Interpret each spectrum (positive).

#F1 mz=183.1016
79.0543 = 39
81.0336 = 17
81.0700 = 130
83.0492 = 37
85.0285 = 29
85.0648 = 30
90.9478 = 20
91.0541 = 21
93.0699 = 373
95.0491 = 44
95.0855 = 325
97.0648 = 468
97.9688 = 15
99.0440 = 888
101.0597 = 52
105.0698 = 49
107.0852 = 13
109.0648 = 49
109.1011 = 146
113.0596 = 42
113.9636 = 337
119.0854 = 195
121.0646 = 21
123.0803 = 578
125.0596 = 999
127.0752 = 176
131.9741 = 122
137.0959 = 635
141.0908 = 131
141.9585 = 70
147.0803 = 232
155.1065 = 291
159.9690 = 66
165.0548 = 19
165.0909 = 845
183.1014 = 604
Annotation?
The ion is C10H15O3+. tR 191 s.
Assigned peaks: 81.0700: C6H9+; 93.0699: C7H9+ loss of C3H6O3; 95.0491: C6H7O+ loss of C4H8O2; 95.0855: C7H11+ loss of C3H4O3; 97.0648: C6H9O+ loss of C4H6O2; 99.0440: C5H7O2+ loss of C5H8O; 101.0597: C5H9O2+ loss of C5H6O; 105.0698: C8H9+ loss of C2H6O3; 109.0648: C7H9O+ loss of C3H6O2; 109.1011: C8H13+ loss of C2H2O3; 113.0596: C6H9O2+ loss of C4H6O; 119.0854: C9H11+ loss of CH2O2 + H2O; 123.0803: C8H11O+ loss of C2H4O2; 125.0596: C7H9O2+ loss of C3H6O; 127.0752: C7H11O2+ loss of C3H4O; 137.0959: C9H13O+ loss of CH2O2; 141.0908: C8H13O2+ loss of C2H2O; 147.0803: C10H11O+ loss of 2 H2O; 155.1065: C9H15O2+ loss of CO; 165.0909: C10H13O2+ loss of H2O; 183.1014: C10H15O3+ precursor

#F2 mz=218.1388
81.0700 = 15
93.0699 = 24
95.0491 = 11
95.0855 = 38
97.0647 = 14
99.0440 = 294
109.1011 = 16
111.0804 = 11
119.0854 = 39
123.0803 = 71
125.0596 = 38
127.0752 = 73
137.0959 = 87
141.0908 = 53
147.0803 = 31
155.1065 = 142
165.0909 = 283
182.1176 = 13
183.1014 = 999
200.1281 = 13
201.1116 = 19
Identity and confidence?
Ion C10H20NO4+, likely [M+NH4]+ of C10H16O4; structure open. tR 192 s.
Ranked candidates for C10H16O4 [M+NH4]+: 6,9-dioxo-decanoic acid, CC(=O)CCC(=O)CCCCC(=O)O: 0.18; other: 0.82
Assigned peaks: 99.0440: C5H7O2+; 123.0803: C8H11O+ loss of C2H9NO3; 127.0752: C7H11O2+ loss of C3H9NO2; 137.0959: C9H13O+ loss of CH7NO3; 141.0908: C8H13O2+ loss of C2H7NO2; 155.1065: C9H15O2+ loss of CH5NO2; 165.0909: C10H13O2+ loss of 2 H2O + NH3; 183.1014: C10H15O3+ loss of H2O + NH3

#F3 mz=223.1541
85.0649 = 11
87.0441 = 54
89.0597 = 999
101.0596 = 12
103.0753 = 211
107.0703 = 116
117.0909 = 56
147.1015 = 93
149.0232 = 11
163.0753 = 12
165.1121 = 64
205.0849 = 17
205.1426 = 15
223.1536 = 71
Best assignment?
The ion is C10H23O5+. Likely class: Organooxygen compounds. tR 193 s.
Assigned peaks: 87.0441: C4H7O2+; 89.0597: C4H9O2+; 103.0753: C5H11O2+; 107.0703: C4H11O3+; 117.0909: C6H13O2+; 147.1015: C7H15O3+ loss of C3H8O2; 165.1121: C7H17O4+ loss of C3H6O; 223.1536: C10H23O5+ precursor

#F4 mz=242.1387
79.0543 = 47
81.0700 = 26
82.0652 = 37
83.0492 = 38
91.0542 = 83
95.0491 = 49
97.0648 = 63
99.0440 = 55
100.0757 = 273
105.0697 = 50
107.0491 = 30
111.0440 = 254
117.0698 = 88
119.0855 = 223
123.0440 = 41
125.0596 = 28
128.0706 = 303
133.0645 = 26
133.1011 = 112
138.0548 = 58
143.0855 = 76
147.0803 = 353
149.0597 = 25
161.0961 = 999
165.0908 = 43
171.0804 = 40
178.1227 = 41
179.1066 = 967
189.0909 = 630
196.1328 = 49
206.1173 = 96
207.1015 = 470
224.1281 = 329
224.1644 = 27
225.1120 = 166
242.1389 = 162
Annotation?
The ion is C12H20NO4+. tR 194 s.
Assigned peaks: 79.0543: C6H7+; 91.0542: C7H7+; 95.0491: C6H7O+; 97.0648: C6H9O+; 99.0440: C5H7O2+; 100.0757: C5H10NO+; 105.0697: C8H9+; 111.0440: C6H7O2+; 117.0698: C9H9+; 119.0855: C9H11+; 123.0440: C7H7O2+; 128.0706: C6H10NO2+; 133.1011: C10H13+; 138.0548: C7H8NO2+; 143.0855: C11H11+ loss of CH9NO4; 147.0803: C10H11O+ loss of C2H9NO3; 161.0961: C11H13O+ loss of CH7NO3; 165.0908: C10H13O2+ loss of C2H7NO2; 178.1227: C11H16NO+ loss of CH2O2 + H2O; 179.1066: C11H15O2+ loss of CH5NO2; 189.0909: C12H13O2+ loss of 2 H2O + NH3; 196.1328: C11H18NO2+ loss of CH2O2; 206.1173: C12H16NO2+ loss of 2 H2O; 207.1015: C12H15O3+ loss of H2O + NH3; 224.1281: C12H18NO3+ loss of H2O; 225.1120: C12H17O4+ loss of NH3; 242.1389: C12H20NO4+ precursor

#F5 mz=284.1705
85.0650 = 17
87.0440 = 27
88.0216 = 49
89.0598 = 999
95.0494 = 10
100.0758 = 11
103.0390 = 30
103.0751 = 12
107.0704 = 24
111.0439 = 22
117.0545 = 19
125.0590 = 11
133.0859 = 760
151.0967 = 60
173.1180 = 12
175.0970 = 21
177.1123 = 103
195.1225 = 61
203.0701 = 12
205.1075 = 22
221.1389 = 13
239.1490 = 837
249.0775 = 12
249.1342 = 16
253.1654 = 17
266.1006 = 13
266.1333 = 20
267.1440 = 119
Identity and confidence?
Ion C11H26NO7+, likely [M+NH4]+ of C11H22O7; structure open. tR 198 s.
Ranked candidates for C11H22O7 [M+NH4]+: O=COCCOCCOCCOCCOCCO (in silico): 0.21; other: 0.79
Assigned peaks: 89.0598: C4H9O2+; 133.0859: C6H13O3+; 151.0967: C6H15O4+; 177.1123: C8H17O4+; 195.1225: C8H19O5+ loss of C3H7NO2; 239.1490: C10H23O6+ loss of CH3NO; 267.1440: C11H23O7+ loss of NH3

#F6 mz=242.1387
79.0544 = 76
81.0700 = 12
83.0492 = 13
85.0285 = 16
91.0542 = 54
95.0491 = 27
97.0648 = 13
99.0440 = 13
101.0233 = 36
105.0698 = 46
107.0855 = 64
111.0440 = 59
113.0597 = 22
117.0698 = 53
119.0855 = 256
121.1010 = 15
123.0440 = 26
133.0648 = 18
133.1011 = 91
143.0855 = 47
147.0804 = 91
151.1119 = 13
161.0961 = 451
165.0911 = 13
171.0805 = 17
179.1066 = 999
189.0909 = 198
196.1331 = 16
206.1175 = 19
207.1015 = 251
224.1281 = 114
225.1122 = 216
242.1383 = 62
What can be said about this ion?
The ion is C12H20NO4+. tR 200 s.
Assigned peaks: 79.0544: C6H7+; 91.0542: C7H7+; 105.0698: C8H9+; 107.0855: C8H11+; 111.0440: C6H7O2+; 117.0698: C9H9+; 119.0855: C9H11+; 133.1011: C10H13+; 143.0855: C11H11+ loss of CH9NO4; 147.0804: C10H11O+ loss of C2H9NO3; 161.0961: C11H13O+ loss of CH7NO3; 179.1066: C11H15O2+ loss of CH5NO2; 189.0909: C12H13O2+ loss of 2 H2O + NH3; 207.1015: C12H15O3+ loss of H2O + NH3; 224.1281: C12H18NO3+ loss of H2O; 225.1122: C12H17O4+ loss of NH3; 242.1383: C12H20NO4+ precursor

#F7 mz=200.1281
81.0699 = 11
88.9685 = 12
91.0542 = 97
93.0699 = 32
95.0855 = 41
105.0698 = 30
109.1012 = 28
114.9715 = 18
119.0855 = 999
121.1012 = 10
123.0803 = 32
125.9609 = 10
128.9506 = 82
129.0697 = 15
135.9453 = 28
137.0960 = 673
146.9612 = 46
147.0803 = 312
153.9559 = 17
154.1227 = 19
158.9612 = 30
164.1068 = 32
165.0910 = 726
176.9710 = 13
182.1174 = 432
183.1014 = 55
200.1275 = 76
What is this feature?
The ion is C10H18NO3+. tR 203 s.
Assigned peaks: 91.0542: C7H7+; 95.0855: C7H11+; 119.0855: C9H11+ loss of CH7NO3; 137.0960: C9H13O+ loss of CH5NO2; 147.0803: C10H11O+ loss of 2 H2O + NH3; 165.0910: C10H13O2+ loss of H2O + NH3; 182.1174: C10H16NO2+ loss of H2O; 183.1014: C10H15O3+ loss of NH3; 200.1275: C10H18NO3+ precursor

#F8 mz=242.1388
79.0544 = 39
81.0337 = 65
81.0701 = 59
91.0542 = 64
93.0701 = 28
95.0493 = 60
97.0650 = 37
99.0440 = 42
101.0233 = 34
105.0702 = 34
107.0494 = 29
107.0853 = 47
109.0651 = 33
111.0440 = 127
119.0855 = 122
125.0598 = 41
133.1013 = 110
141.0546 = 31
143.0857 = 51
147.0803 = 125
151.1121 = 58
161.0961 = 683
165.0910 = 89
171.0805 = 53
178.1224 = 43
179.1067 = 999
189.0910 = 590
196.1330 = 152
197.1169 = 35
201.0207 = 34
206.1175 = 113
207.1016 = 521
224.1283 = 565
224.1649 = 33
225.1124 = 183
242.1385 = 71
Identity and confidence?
The ion is C12H20NO4+. tR 206 s.
Assigned peaks: 81.0337: C5H5O+; 81.0701: C6H9+; 91.0542: C7H7+; 95.0493: C6H7O+; 99.0440: C5H7O2+; 107.0853: C8H11+; 111.0440: C6H7O2+; 119.0855: C9H11+; 125.0598: C7H9O2+; 133.1013: C10H13+; 143.0857: C11H11+ loss of CH9NO4; 147.0803: C10H11O+ loss of C2H9NO3; 151.1121: C10H15O+ loss of C2H5NO3; 161.0961: C11H13O+ loss of CH7NO3; 165.0910: C10H13O2+ loss of C2H7NO2; 171.0805: C12H11O+ loss of H9NO3; 178.1224: C11H16NO+ loss of CH2O2 + H2O; 179.1067: C11H15O2+ loss of CH5NO2; 189.0910: C12H13O2+ loss of 2 H2O + NH3; 196.1330: C11H18NO2+ loss of CH2O2; 206.1175: C12H16NO2+ loss of 2 H2O; 207.1016: C12H15O3+ loss of H2O + NH3; 224.1283: C12H18NO3+ loss of H2O; 225.1124: C12H17O4+ loss of NH3; 242.1385: C12H20NO4+ precursor

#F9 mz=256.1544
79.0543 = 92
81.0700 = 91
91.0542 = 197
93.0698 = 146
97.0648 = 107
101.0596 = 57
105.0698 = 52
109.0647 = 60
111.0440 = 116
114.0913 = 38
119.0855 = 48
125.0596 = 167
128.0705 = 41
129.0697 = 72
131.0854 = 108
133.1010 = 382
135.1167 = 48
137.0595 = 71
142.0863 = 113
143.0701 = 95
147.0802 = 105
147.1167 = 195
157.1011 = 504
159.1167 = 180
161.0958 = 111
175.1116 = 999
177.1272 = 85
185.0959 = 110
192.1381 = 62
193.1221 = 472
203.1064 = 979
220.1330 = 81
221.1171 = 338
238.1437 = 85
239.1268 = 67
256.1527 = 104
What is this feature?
The ion is C13H22NO4+. tR 207 s.
Assigned peaks: 79.0543: C6H7+; 81.0700: C6H9+; 91.0542: C7H7+; 93.0698: C7H9+; 97.0648: C6H9O+; 101.0596: C5H9O2+; 105.0698: C8H9+; 109.0647: C7H9O+; 111.0440: C6H7O2+; 119.0855: C9H11+; 125.0596: C7H9O2+; 129.0697: C10H9+; 131.0854: C10H11+; 133.1010: C10H13+; 135.1167: C10H15+; 137.0595: C8H9O2+; 143.0701: C7H11O3+; 147.0802: C10H11O+; 147.1167: C11H15+; 157.1011: C12H13+ loss of CH9NO4; 159.1167: C12H15+ loss of CH7NO4; 161.0958: C11H13O+ loss of C2H9NO3; 175.1116: C12H15O+ loss of CH7NO3; 177.1272: C12H17O+ loss of CH5NO3; 185.0959: C13H13O+ loss of H9NO3; 192.1381: C12H18NO+ loss of CH2O2 + H2O; 193.1221: C12H17O2+ loss of CH5NO2; 203.1064: C13H15O2+ loss of 2 H2O + NH3; 220.1330: C13H18NO2+ loss of 2 H2O; 221.1171: C13H17O3+ loss of H2O + NH3; 238.1437: C13H20NO3+ loss of H2O; 239.1268: C13H19O4+ loss of NH3; 256.1527: C13H22NO4+ precursor

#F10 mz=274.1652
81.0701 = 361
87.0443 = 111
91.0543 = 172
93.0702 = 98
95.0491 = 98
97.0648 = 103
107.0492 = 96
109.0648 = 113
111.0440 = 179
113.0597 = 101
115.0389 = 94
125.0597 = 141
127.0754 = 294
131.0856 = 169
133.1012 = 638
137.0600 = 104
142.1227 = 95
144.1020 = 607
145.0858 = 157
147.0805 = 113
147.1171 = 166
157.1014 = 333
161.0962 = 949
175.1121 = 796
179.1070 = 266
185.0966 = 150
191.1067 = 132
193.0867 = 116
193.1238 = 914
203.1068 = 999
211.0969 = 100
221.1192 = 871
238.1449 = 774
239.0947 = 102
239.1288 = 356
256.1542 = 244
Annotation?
The ion is C13H24NO5+. tR 212 s.
Assigned peaks: 81.0701: C6H9+; 87.0443: C4H7O2+; 91.0543: C7H7+; 93.0702: C7H9+; 95.0491: C6H7O+; 97.0648: C6H9O+; 107.0492: C7H7O+; 109.0648: C7H9O+; 111.0440: C6H7O2+; 113.0597: C6H9O2+; 115.0389: C5H7O3+; 125.0597: C7H9O2+; 127.0754: C7H11O2+; 131.0856: C10H11+; 133.1012: C10H13+; 137.0600: C8H9O2+; 145.0858: C7H13O3+; 147.0805: C10H11O+; 147.1171: C11H15+; 157.1014: C12H13+; 161.0962: C11H13O+; 175.1121: C12H15O+ loss of CH9NO4; 179.1070: C11H15O2+ loss of C2H9NO3; 185.0966: C13H13O+ loss of H11NO4; 191.1067: C12H15O2+ loss of CH9NO3; 193.0867: C11H13O3+ loss of C2H11NO2; 203.1068: C13H15O2+ loss of H9NO3; 211.0969: C11H15O4+ loss of C2H9NO; 256.1542: C13H22NO4+ loss of H2O

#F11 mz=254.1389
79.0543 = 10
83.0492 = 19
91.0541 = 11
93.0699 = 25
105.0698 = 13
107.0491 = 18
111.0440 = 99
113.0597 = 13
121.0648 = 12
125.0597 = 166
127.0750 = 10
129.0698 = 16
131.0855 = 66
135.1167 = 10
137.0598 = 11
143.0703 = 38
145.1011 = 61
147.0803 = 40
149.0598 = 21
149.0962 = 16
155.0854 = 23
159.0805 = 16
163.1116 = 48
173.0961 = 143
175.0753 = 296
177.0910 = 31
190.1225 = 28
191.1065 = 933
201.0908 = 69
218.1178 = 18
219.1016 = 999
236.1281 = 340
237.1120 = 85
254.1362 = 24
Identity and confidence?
The ion is C13H20NO4+. tR 213 s.
Assigned peaks: 111.0440: C6H7O2+; 125.0597: C7H9O2+; 131.0855: C10H11+; 145.1011: C11H13+; 147.0803: C10H11O+; 163.1116: C11H15O+ loss of C2H5NO3; 173.0961: C12H13O+ loss of CH7NO3; 175.0753: C11H11O2+ loss of C2H9NO2; 191.1065: C12H15O2+ loss of CH5NO2; 201.0908: C13H13O2+ loss of 2 H2O + NH3; 219.1016: C13H15O3+ loss of H2O + NH3; 236.1281: C13H18NO3+ loss of H2O; 237.1120: C13H17O4+ loss of NH3; 254.1362: C13H20NO4+ precursor

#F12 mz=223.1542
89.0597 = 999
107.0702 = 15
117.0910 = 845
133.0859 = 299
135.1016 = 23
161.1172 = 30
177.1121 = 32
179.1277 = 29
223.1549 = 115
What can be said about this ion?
The ion is C10H23O5+. Likely class: Organooxygen compounds. tR 214 s.
Assigned peaks: 89.0597: C4H9O2+; 117.0910: C6H13O2+; 133.0859: C6H13O3+ loss of C4H10O2; 223.1549: C10H23O5+ precursor

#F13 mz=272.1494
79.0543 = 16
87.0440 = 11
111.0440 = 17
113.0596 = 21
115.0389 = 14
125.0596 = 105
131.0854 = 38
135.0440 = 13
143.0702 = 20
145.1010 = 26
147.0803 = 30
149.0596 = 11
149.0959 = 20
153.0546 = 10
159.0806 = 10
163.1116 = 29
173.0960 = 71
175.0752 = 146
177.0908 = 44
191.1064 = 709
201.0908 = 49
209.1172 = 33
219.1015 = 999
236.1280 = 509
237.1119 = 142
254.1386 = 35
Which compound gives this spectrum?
The ion is C13H22NO5+. tR 214 s.
Assigned peaks: 125.0596: C7H9O2+; 173.0960: C12H13O+ loss of CH9NO4; 175.0752: C11H11O2+ loss of C2H11NO3; 177.0908: C11H13O2+ loss of C2H9NO3; 191.1064: C12H15O2+ loss of CH7NO3; 201.0908: C13H13O2+ loss of H9NO3; 219.1015: C13H15O3+ loss of 2 H2O + NH3; 236.1280: C13H18NO3+ loss of 2 H2O; 237.1119: C13H17O4+ loss of H2O + NH3

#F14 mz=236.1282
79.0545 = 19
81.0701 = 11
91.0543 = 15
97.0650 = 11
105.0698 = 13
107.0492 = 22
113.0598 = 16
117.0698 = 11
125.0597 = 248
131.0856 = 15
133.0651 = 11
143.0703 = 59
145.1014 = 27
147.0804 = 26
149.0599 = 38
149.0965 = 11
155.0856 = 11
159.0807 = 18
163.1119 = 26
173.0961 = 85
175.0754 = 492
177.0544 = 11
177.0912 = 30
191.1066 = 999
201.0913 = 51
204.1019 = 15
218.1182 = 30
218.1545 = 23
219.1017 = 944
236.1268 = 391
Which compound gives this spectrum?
The ion is C13H18NO3+. tR 215 s.
Assigned peaks: 125.0597: C7H9O2+; 143.0703: C7H11O3+ loss of C6H7N; 173.0961: C12H13O+ loss of CH5NO2; 175.0754: C11H11O2+ loss of C2H7NO; 191.1066: C12H15O2+ loss of CH3NO; 201.0913: C13H13O2+ loss of H2O + NH3; 219.1017: C13H15O3+ loss of NH3; 236.1268: C13H18NO3+ precursor

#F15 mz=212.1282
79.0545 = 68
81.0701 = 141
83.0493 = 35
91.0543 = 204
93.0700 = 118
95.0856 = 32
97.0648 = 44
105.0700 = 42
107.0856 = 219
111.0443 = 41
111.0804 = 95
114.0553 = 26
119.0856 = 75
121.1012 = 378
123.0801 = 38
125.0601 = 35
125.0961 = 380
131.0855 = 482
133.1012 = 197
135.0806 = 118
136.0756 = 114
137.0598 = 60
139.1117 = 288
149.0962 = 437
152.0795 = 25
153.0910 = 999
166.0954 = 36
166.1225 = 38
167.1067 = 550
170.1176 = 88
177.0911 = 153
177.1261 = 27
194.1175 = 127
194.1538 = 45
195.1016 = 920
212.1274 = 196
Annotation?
The ion is C11H18NO3+. tR 216 s.
Assigned peaks: 79.0545: C6H7+; 81.0701: C6H9+; 91.0543: C7H7+; 93.0700: C7H9+; 97.0648: C6H9O+; 105.0700: C8H9+; 107.0856: C8H11+; 111.0443: C6H7O2+; 111.0804: C7H11O+; 119.0856: C9H11+ loss of C2H7NO3; 125.0961: C8H13O+ loss of C3H5NO2; 131.0855: C10H11+ loss of CH7NO3; 133.1012: C10H13+ loss of CH5NO3; 135.0806: C9H11O+ loss of C2H7NO2; 136.0756: C8H10NO+ loss of C3H8O2; 137.0598: C8H9O2+ loss of C3H9NO; 139.1117: C9H15O+ loss of C2H3NO2; 149.0962: C10H13O+ loss of CH5NO2; 153.0910: C9H13O2+ loss of C2H5NO; 167.1067: C10H15O2+ loss of CH3NO; 170.1176: C9H16NO2+ loss of C2H2O; 177.0911: C11H13O2+ loss of H2O + NH3; 194.1175: C11H16NO2+ loss of H2O; 195.1016: C11H15O3+ loss of NH3; 212.1274: C11H18NO3+ precursor

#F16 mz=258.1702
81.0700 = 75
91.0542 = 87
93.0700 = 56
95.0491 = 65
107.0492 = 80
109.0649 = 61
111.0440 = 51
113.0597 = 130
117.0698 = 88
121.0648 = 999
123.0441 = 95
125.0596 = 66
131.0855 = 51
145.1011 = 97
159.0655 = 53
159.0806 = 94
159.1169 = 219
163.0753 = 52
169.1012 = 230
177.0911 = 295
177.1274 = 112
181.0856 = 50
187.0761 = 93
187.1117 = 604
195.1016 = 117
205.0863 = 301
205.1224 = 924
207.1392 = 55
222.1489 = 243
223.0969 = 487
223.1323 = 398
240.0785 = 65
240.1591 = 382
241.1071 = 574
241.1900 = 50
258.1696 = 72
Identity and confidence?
The ion is C13H24NO4+. tR 222 s.
Assigned peaks: 81.0700: C6H9+; 91.0542: C7H7+; 93.0700: C7H9+; 95.0491: C6H7O+; 107.0492: C7H7O+; 109.0649: C7H9O+; 111.0440: C6H7O2+; 113.0597: C6H9O2+; 117.0698: C9H9+; 121.0648: C8H9O+; 123.0441: C7H7O2+; 125.0596: C7H9O2+; 131.0855: C10H11+; 145.1011: C11H13+; 159.0655: C7H11O4+ loss of C6H13N; 159.0806: C11H11O+ loss of C2H13NO3; 159.1169: C12H15+ loss of CH9NO4; 163.0753: C10H11O2+ loss of C3H13NO2; 169.1012: C13H13+ loss of H11NO4; 177.0911: C11H13O2+ loss of C2H11NO2; 177.1274: C12H17O+ loss of CH7NO3; 181.0856: C10H13O3+ loss of C3H11NO; 187.1117: C13H15O+ loss of H9NO3; 195.1016: C11H15O3+ loss of C2H9NO; 205.1224: C13H17O2+ loss of 2 H2O + NH3; 222.1489: C13H20NO2+ loss of 2 H2O; 223.1323: C13H19O3+ loss of H2O + NH3; 240.1591: C13H22NO3+ loss of H2O; 258.1696: C13H24NO4+ precursor

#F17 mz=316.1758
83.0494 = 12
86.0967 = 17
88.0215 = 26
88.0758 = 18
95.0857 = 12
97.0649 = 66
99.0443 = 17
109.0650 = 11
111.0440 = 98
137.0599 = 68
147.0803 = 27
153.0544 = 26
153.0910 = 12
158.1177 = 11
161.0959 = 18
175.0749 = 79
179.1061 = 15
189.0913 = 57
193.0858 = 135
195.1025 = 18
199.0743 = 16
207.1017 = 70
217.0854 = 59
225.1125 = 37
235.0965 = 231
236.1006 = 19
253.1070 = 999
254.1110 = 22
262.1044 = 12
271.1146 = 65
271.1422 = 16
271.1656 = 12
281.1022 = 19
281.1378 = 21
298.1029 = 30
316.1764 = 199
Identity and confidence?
Ion C15H26NO6+, likely [M+NH4]+ of C15H22O6; structure open. tR 225 s.
Assigned peaks: 97.0649: C6H9O+; 111.0440: C6H7O2+; 137.0599: C8H9O2+; 189.0913: C12H13O2+; 207.1017: C12H15O3+; 217.0854: C13H13O3+ loss of C2H13NO3; 235.0965: C13H15O4+ loss of C2H11NO2; 253.1070: C13H17O5+ loss of C2H9NO; 316.1764: C15H26NO6+ precursor

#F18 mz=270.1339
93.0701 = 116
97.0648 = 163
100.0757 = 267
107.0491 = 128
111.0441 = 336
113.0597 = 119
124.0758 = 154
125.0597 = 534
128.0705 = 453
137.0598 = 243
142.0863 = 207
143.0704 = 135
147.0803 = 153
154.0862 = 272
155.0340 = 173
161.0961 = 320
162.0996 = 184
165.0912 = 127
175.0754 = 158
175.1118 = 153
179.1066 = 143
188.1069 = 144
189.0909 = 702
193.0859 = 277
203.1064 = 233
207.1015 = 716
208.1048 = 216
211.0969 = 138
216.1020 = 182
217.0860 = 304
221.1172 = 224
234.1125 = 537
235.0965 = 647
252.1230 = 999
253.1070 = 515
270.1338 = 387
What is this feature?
The ion is C13H20NO5+. tR 225 s.
Assigned peaks: 93.0701: C7H9+; 97.0648: C6H9O+; 100.0757: C5H10NO+; 107.0491: C7H7O+; 111.0441: C6H7O2+; 113.0597: C6H9O2+; 124.0758: C7H10NO+; 125.0597: C7H9O2+; 128.0705: C6H10NO2+; 137.0598: C8H9O2+; 142.0863: C7H12NO2+; 143.0704: C7H11O3+; 147.0803: C10H11O+; 154.0862: C8H12NO2+; 155.0340: C7H7O4+; 161.0961: C11H13O+; 165.0912: C10H13O2+; 175.0754: C11H11O2+ loss of C2H9NO3; 175.1118: C12H15O+ loss of CH5NO4; 179.1066: C11H15O2+ loss of C2H5NO3; 188.1069: C12H14NO+ loss of CH6O4; 189.0909: C12H13O2+ loss of CH7NO3; 193.0859: C11H13O3+ loss of C2H7NO2; 207.1015: C12H15O3+ loss of CH5NO2; 211.0969: C11H15O4+ loss of C2H5NO; 216.1020: C13H14NO2+ loss of 3 H2O; 217.0860: C13H13O3+ loss of 2 H2O + NH3; 234.1125: C13H16NO3+ loss of 2 H2O; 235.0965: C13H15O4+ loss of H2O + NH3; 252.1230: C13H18NO4+ loss of H2O; 253.1070: C13H17O5+ loss of NH3; 270.1338: C13H20NO5+ precursor

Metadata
Source given for the study: environmental samples
Acquired on: Q Exactive
Study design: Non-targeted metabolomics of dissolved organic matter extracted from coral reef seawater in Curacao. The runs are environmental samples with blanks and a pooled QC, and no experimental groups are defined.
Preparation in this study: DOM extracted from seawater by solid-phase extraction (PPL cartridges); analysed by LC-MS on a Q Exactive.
Setting: coral reef
Extract: solid-phase extraction (PPL)
Material: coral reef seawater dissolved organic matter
Method: Q Exactive LC-MS
Title: DOM - Curacao Coral Reef
Repository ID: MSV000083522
